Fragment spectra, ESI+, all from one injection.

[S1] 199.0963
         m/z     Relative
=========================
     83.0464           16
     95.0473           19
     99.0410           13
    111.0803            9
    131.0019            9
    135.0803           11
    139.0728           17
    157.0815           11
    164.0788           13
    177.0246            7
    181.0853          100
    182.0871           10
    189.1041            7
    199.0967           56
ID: Composition C10H15O4+; not identified further. Retention time: 1.6 min.
Fragment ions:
199.0967 precursor
181.0853 C10H13O3+
135.0803 C9H11O+
111.0803 C7H11O+
Ranked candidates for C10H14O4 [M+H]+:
14% Cephalosporolide F, CC1CCC2(CC3OC(=O)CC3O2)O1
5% spiro[3,6-dioxabicyclo[3.2.1]octane-2,2'-oxane]-7-one, O=C1OC2COC3(CCCCO3)C1C2
4% 8-methyl-1,7-dioxaspiro[5.5]undecane-2,5-dione, CC1CCCC2(OC(=O)CCC2=O)O1
77% other

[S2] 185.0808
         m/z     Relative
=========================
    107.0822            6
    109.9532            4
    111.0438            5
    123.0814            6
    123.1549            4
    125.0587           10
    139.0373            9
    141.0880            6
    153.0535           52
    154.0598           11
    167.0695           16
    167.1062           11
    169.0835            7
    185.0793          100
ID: Composition C9H13O4+; not identified further. May be an in-source fragment. Retention time: 1.8 min.
Fragment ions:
185.0793 precursor
167.0695 C9H11O3+
153.0535 C8H9O3+
125.0587 C7H9O2+
111.0438 C6H7O2+

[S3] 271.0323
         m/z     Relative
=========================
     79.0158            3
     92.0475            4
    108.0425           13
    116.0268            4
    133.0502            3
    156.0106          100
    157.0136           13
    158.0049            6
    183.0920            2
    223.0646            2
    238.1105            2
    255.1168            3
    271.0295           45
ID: [M+H]+ of C9H10N4O2S2. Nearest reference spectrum sulfamethizole, Cc1nnc(NS(=O)(=O)c2ccc(N)cc2)s1; the fit is partial, so an isomer is as likely. (Benzenoids / Benzene and substituted derivatives). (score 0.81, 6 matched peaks). Retention time: 2.0 min.
Fragment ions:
271.0295 precursor
156.0106 C6H6NO2S+
116.0268 C3H6N3S+
108.0425 C4H4N4+•

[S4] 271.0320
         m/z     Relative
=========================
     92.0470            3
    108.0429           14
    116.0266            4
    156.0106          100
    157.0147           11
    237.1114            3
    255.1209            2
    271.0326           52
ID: C9H10N4O2S2, seen as [M+H]+. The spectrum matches sulfamethizole, Cc1nnc(NS(=O)(=O)c2ccc(N)cc2)s1 (MSI level 2). Isomers are not excluded. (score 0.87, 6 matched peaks). Retention time: 2.1 min.
Fragment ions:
271.0326 precursor
156.0106 C6H6NO2S+
116.0266 C3H6N3S+
108.0429 C4H4N4+•

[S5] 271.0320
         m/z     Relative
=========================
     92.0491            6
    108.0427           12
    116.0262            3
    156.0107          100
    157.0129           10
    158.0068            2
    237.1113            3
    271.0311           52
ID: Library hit: sulfamethizole; C9H10N4O2S2; [M+H]+; Cc1nnc(NS(=O)(=O)c2ccc(N)cc2)s1. No standard was run, so an isomer is possible. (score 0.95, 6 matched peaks). Retention time: 2.1 min.
Fragment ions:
271.0311 precursor
156.0107 C6H6NO2S+
108.0427 C4H4N4+•
92.0491 C6H6N+

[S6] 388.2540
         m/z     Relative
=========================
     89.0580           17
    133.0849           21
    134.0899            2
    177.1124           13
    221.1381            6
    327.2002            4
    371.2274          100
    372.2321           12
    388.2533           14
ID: Best structure, with high confidence: Octaethylene glycol, OCCOCCOCCOCCOCCOCCOCCOCCO (C16H34O9, [M+NH4]+). Class: Organooxygen compounds. Retention time: 2.2 min.
Fragment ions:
388.2533 precursor
371.2274 C16H35O9+
177.1124 C8H17O4+
133.0849 C6H13O3+
Ranked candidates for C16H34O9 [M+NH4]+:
90% Octaethylene glycol, OCCOCCOCCOCCOCCOCCOCCOCCO
10% other

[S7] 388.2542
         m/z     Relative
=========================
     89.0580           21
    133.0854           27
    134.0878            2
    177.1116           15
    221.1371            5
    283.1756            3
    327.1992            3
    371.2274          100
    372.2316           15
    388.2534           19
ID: Best structure, with high confidence: Octaethylene glycol, OCCOCCOCCOCCOCCOCCOCCOCCO (C16H34O9, [M+NH4]+). Class: Organooxygen compounds. Retention time: 2.2 min.
Fragment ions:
388.2534 precursor
371.2274 C16H35O9+
177.1116 C8H17O4+
133.0854 C6H13O3+
Ranked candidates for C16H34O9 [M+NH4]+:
91% Octaethylene glycol, OCCOCCOCCOCCOCCOCCOCCOCCO
9% other

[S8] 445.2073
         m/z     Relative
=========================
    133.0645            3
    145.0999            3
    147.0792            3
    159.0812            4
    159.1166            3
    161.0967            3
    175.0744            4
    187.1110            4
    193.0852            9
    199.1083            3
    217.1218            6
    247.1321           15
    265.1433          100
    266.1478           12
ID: [M+H]+ of C21H32O10; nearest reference CC(C=CC1(O)C2(C)COC1(C)CC(OC1OC(CO)C(O)C(O)C1O)C2)=CC(=O)O, or a close isomer. Compound class: Prenol lipids. Retention time: 2.3 min.
Fragment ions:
265.1433 C15H21O4+
247.1321 C15H19O3+
217.1218 C14H17O2+
193.0852 C11H13O3+
187.1110 C13H15O+
175.0744 C11H11O2+
161.0967 C11H13O+
159.1166 C12H15+
147.0792 C10H11O+
145.0999 C11H13+
133.0645 C9H9O+

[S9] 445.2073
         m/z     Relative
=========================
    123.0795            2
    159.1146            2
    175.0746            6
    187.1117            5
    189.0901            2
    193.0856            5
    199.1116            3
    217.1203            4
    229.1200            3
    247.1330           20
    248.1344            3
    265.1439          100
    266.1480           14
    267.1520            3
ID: [M+H]+ of C21H32O10; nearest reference CC(C=CC1(O)C2(C)COC1(C)CC(OC1OC(CO)C(O)C(O)C1O)C2)=CC(=O)O, or a close isomer. Retention time: 2.3 min.
Fragment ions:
265.1439 C15H21O4+
247.1330 C15H19O3+
199.1116 C14H15O+
193.0856 C11H13O3+
189.0901 C12H13O2+
187.1117 C13H15O+
175.0746 C11H11O2+
123.0795 C8H11O+

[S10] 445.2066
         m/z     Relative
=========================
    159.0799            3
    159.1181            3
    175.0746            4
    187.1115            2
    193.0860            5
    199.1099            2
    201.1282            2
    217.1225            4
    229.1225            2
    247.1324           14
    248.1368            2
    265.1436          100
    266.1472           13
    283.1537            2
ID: C21H32O10, [M+H]+, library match (level 2). SMILES CC(C=CC1(O)C2(C)COC1(C)CC(OC1OC(CO)C(O)C(O)C1O)C2)=CC(=O)O Regioisomers cannot be ruled out by MS2. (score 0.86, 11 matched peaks). Retention time: 2.3 min.
Fragment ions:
265.1436 C15H21O4+
247.1324 C15H19O3+
229.1225 C15H17O2+
217.1225 C14H17O2+
193.0860 C11H13O3+
187.1115 C13H15O+

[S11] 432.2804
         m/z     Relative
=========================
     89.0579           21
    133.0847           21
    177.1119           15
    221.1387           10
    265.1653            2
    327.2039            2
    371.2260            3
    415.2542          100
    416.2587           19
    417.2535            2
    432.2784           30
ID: Composition C18H42NO10+; not identified further. This ion alone may not settle the call. Retention time: 2.4 min.
Fragment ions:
432.2784 precursor
415.2542 C18H39O10+
221.1387 C10H21O5+
177.1119 C8H17O4+
133.0847 C6H13O3+

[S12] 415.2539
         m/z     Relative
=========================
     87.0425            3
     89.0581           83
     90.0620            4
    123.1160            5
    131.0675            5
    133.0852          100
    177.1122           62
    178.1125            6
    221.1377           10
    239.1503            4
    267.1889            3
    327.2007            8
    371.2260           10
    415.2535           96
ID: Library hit: Nonaethylene glycol; C18H38O10; [M+H]+; OCCOCCOCCOCCOCCOCCOCCOCCOCCO. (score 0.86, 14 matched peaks) May be an in-source fragment of S11. Retention time: 2.4 min.
Fragment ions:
415.2535 precursor
371.2260 C16H35O9+
327.2007 C14H31O8+
221.1377 C10H21O5+
177.1122 C8H17O4+
133.0852 C6H13O3+

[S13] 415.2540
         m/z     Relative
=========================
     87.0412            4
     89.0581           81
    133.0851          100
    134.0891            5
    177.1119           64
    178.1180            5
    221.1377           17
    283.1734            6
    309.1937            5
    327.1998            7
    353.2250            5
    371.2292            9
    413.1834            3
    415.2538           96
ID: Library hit: Nonaethylene glycol; C18H38O10; [M+H]+; OCCOCCOCCOCCOCCOCCOCCOCCOCCO. Belongs to Organic oxygen compounds / Organooxygen compounds. May be an in-source fragment of S11. Retention time: 2.4 min.
Fragment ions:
415.2538 precursor
327.1998 C14H31O8+
283.1734 C12H27O7+
221.1377 C10H21O5+
177.1119 C8H17O4+
133.0851 C6H13O3+

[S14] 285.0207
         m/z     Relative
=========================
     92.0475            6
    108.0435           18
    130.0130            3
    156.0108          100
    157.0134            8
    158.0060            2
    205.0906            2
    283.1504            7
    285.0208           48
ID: Best structure, with high confidence: Sulfachloropyridazine, Nc1ccc(S(=O)(=O)Nc2ccc(Cl)nn2)cc1 (C10H9ClN4O2S, [M+H]+). Retention time: 2.4 min.
Fragment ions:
285.0208 precursor
156.0108 C6H6NO2S+
108.0435 C6H6NO+
Ranked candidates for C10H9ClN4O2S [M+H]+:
90% Sulfachloropyridazine, Nc1ccc(S(=O)(=O)Nc2ccc(Cl)nn2)cc1
4% Sulfaclozine, Nc1ccc(S(=O)(=O)Nc2cncc(Cl)n2)cc1
6% other

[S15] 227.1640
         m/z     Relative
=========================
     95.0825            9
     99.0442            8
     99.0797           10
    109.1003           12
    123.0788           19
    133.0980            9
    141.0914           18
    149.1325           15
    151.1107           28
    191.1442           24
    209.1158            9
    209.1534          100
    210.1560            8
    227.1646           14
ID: Composition C13H23O3+; not identified further. Retention time: 2.5 min.
Fragment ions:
227.1646 precursor
209.1534 C13H21O2+
151.1107 C10H15O+
149.1325 C11H17+
141.0914 C8H13O2+
109.1003 C8H13+
99.0797 C6H11O+
99.0442 C5H7O2+

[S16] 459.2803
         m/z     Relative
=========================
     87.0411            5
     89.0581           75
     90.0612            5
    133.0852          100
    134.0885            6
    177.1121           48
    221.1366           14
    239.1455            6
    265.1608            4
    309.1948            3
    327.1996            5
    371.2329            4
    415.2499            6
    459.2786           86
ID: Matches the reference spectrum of decaethylene glycol. Formula C20H42O11, ion [M+H]+, structure OCCOCCOCCOCCOCCOCCOCCOCCOCCOCCO. Retention time: 2.5 min.
Fragment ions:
459.2786 precursor
327.1996 C14H31O8+
177.1121 C8H17O4+
133.0852 C6H13O3+

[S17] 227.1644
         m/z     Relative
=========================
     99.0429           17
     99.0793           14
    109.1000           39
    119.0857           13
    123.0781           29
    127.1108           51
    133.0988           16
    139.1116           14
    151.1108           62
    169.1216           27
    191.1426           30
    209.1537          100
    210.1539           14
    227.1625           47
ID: Likely formula C13H22O3 ([M+H]+, ion C13H23O3+). Retention time: 2.7 min.
Fragment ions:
227.1625 precursor
209.1537 C13H21O2+
191.1426 C13H19O+
169.1216 C10H17O2+
151.1108 C10H15O+
139.1116 C9H15O+
127.1108 C8H15O+
119.0857 C9H11+
109.1000 C8H13+
99.0793 C6H11O+
99.0429 C5H7O2+

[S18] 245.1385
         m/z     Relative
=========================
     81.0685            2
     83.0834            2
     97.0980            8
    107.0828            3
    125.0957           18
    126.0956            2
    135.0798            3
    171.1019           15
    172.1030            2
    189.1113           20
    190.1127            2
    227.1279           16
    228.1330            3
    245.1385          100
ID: Composition C12H21O5+; not identified further. Retention time: 2.8 min.
Fragment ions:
245.1385 precursor
227.1279 C12H19O4+
189.1113 C9H17O4+
171.1019 C9H15O3+
135.0798 C9H11O+
125.0957 C8H13O+

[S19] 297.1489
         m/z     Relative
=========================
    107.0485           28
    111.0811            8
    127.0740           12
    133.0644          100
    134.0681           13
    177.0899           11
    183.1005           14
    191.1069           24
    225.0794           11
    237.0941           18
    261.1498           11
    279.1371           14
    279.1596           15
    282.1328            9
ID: Composition C19H21O3+; not identified further. Retention time: 3.1 min.
Fragment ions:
279.1371 C19H19O2+
191.1069 C12H15O2+
183.1005 C10H15O3+
177.0899 C11H13O2+
133.0644 C9H9O+
111.0811 C7H11O+
107.0485 C7H7O+

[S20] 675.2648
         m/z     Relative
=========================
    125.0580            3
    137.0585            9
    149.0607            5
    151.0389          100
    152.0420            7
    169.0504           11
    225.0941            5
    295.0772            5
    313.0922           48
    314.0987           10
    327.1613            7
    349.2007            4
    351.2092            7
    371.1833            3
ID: Likely formula C34H42O14 ([M+H]+, ion C34H43O14+). Class: Lignan glycosides. Retention time: 3.4 min.
Fragment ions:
351.2092 C27H27+
349.2007 C20H29O5+
313.0922 C14H17O8+
151.0389 C8H7O3+
137.0585 C8H9O2+
Ranked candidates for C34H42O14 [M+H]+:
44% COc1cc(CC(CO)C(CO)Cc2ccc(OC3OC(COC(=O)c4ccc(O)c(OC)c4)C(O)C(O)C3O)c(OC)c2)ccc1O
56% other

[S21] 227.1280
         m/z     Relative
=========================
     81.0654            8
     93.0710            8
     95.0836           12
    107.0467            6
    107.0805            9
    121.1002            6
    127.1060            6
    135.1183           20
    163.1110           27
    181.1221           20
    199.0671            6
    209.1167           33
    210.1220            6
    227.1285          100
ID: Composition C12H19O4+; not identified further. Retention time: 3.5 min.
Fragment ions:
227.1285 precursor
209.1167 C12H17O3+
181.1221 C11H17O2+
163.1110 C11H15O+
121.1002 C9H13+

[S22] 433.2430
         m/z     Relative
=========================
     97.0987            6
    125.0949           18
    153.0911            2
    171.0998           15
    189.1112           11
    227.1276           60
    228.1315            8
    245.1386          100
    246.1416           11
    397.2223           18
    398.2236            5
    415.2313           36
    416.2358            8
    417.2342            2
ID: Tentative composition C21H37O9+. Retention time: 4.1 min.
Fragment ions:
415.2313 C21H35O8+
397.2223 C21H33O7+
245.1386 C12H21O5+
227.1276 C12H19O4+
189.1112 C9H17O4+
125.0949 C8H13O+

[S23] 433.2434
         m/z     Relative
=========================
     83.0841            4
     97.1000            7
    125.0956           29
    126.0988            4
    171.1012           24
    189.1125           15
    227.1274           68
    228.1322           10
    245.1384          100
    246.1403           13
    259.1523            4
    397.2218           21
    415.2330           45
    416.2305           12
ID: Tentative composition C21H37O9+. Retention time: 4.1 min.
Fragment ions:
415.2330 C21H35O8+
397.2218 C21H33O7+
245.1384 C12H21O5+
227.1274 C12H19O4+
189.1125 C9H17O4+
171.1012 C9H15O3+
125.0956 C8H13O+
97.1000 C7H13+

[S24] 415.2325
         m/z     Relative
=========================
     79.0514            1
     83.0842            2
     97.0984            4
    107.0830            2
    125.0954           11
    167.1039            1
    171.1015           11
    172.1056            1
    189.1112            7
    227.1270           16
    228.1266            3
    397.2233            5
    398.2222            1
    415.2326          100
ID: Composition C21H35O8+; not identified further. May be an in-source fragment. Retention time: 4.2 min.
Fragment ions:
415.2326 precursor
227.1270 C12H19O4+
189.1112 C9H17O4+
171.1015 C9H15O3+
125.0954 C8H13O+

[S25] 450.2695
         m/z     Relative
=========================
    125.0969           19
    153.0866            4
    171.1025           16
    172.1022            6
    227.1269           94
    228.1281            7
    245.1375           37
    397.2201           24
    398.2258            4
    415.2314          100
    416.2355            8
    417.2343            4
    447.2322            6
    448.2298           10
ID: Tentative composition C21H40NO9+. Retention time: 4.2 min.
Fragment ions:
415.2314 C21H35O8+
397.2201 C21H33O7+
245.1375 C12H21O5+
227.1269 C12H19O4+

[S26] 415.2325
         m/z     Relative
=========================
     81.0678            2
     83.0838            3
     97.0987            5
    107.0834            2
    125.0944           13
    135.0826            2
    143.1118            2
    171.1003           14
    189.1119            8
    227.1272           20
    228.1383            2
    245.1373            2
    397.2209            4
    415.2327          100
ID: Composition C21H35O8+; not identified further. May be an in-source fragment. Retention time: 4.2 min.
Fragment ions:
415.2327 precursor
397.2209 C21H33O7+
245.1373 C12H21O5+
227.1272 C12H19O4+
189.1119 C9H17O4+
171.1003 C9H15O3+

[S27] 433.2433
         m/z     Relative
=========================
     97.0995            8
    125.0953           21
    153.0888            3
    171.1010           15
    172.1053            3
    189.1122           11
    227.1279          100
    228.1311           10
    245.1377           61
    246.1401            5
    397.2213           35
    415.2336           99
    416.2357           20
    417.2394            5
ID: Tentative composition C21H37O9+. Retention time: 4.2 min.
Fragment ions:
415.2336 C21H35O8+
397.2213 C21H33O7+
245.1377 C12H21O5+
227.1279 C12H19O4+
189.1122 C9H17O4+
171.1010 C9H15O3+
125.0953 C8H13O+

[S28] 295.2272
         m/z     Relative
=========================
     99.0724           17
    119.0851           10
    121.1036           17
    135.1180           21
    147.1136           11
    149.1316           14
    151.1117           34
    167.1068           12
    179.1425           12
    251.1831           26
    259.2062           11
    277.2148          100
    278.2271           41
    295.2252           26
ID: Composition C18H31O3+; not identified further. Retention time: 5.9 min.
Fragment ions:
295.2252 precursor
277.2148 C18H29O2+
259.2062 C18H27O+
179.1425 C12H19O+
167.1068 C10H15O2+
151.1117 C10H15O+
149.1316 C11H17+
119.0851 C9H11+

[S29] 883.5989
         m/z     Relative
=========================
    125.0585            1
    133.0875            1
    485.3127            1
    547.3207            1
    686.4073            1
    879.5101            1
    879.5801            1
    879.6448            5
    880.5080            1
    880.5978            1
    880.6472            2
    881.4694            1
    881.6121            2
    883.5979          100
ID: No annotation. Retention time: 6.6 min.

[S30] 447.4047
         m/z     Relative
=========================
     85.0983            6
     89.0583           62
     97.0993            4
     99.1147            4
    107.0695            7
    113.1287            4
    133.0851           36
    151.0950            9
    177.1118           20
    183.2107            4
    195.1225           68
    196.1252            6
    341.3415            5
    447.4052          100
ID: Likely formula C26H54O5 ([M+H]+, ion C26H55O5+). Retention time: 8.4 min.
Fragment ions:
447.4052 precursor
341.3415 C22H45O2+
195.1225 C8H19O5+
183.2107 C13H27+
107.0695 C4H11O3+
Ranked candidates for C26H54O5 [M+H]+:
49% 2-[2-[2-(2-octadecoxyethoxy)ethoxy]ethoxy]ethanol, CCCCCCCCCCCCCCCCCCOCCOCCOCCOCCO
51% other

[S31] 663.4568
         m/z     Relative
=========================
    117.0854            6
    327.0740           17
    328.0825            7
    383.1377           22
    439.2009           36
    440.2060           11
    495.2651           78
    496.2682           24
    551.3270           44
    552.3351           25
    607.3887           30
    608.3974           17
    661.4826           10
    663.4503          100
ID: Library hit: Tris(2,4-di-tert-butylphenyl)phosphate; C42H63O4P; [M+H]+; CC(C)(C)c1ccc(OP(=O)(Oc2ccc(C(C)(C)C)cc2C(C)(C)C)Oc2ccc(C(C)(C)C)cc2C(C)(C)C)c(C(C)(C)C)c1. Compound class: Organic phosphoric acids and derivatives. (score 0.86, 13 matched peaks). Retention time: 10.1 min.
Fragment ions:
663.4503 precursor
608.3974 C38H57O4P+•
607.3887 C38H56O4P+
552.3351 C34H49O4P+•
551.3270 C34H48O4P+
495.2651 C30H40O4P+
439.2009 C26H32O4P+

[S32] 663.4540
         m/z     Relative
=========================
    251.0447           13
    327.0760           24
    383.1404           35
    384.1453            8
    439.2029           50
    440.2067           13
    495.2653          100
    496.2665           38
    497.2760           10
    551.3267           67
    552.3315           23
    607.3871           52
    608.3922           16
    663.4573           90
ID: Neutral formula C42H63O4P ([M+H]+); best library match Tris(2,4-di-tert-butylphenyl)phosphate, SMILES CC(C)(C)c1ccc(OP(=O)(Oc2ccc(C(C)(C)C)cc2C(C)(C)C)Oc2ccc(C(C)(C)C)cc2C(C)(C)C)c(C(C)(C)C)c1. Retention time: 10.1 min.
Fragment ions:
663.4573 precursor
607.3871 C38H56O4P+
551.3267 C34H48O4P+
495.2653 C30H40O4P+
439.2029 C26H32O4P+
383.1404 C22H24O4P+
327.0760 C18H16O4P+
